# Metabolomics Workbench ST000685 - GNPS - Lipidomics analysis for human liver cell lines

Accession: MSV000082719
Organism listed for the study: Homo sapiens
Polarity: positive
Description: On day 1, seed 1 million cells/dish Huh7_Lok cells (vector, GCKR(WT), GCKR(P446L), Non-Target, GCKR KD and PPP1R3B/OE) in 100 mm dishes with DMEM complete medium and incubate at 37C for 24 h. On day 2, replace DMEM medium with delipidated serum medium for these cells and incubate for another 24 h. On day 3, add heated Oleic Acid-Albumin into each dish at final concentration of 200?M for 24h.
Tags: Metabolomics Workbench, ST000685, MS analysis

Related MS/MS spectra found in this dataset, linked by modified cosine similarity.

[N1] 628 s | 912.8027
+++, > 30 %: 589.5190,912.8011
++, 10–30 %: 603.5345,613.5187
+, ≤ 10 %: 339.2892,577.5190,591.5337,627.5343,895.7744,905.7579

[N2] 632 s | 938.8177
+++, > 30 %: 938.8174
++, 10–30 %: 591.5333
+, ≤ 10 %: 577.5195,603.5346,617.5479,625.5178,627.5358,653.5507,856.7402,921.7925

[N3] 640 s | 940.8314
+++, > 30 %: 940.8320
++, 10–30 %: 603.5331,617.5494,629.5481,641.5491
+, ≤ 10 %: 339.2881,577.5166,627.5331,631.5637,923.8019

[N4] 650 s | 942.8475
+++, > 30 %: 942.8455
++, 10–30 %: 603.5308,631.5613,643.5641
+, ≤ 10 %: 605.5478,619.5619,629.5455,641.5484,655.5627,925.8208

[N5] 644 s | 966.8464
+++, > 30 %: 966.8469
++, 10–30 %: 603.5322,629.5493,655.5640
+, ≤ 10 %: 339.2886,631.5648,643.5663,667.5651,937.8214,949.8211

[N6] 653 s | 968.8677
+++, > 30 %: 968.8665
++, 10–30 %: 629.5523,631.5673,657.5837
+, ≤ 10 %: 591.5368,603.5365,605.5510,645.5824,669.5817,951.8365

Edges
N4 = N3 +H2 (2.0161)
N3 = N1 +C2H4 (28.0287)
N6 = N3 +C2H4 (28.0363)
N5 = N3 +C2H2 (26.0150)
N3 = N2 +H2 (2.0137)

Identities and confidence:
N3: Level 3: TG 57:5 | C60H106O6 | [M+NH4]+.
N4: [M+NH4]+ of TG 57:4, C60H108O6 (rule-based lipid annotation).
N1: Level 3: TG 55:5 | C58H102O6 | [M+NH4]+.
N6: Ion formula C62H114NO6+; adduct and structure open.
N5: Level 3: TG 59:6 | C62H108O6 | [M+NH4]+.
N2: Ion formula C60H108NO6+; adduct and structure open.
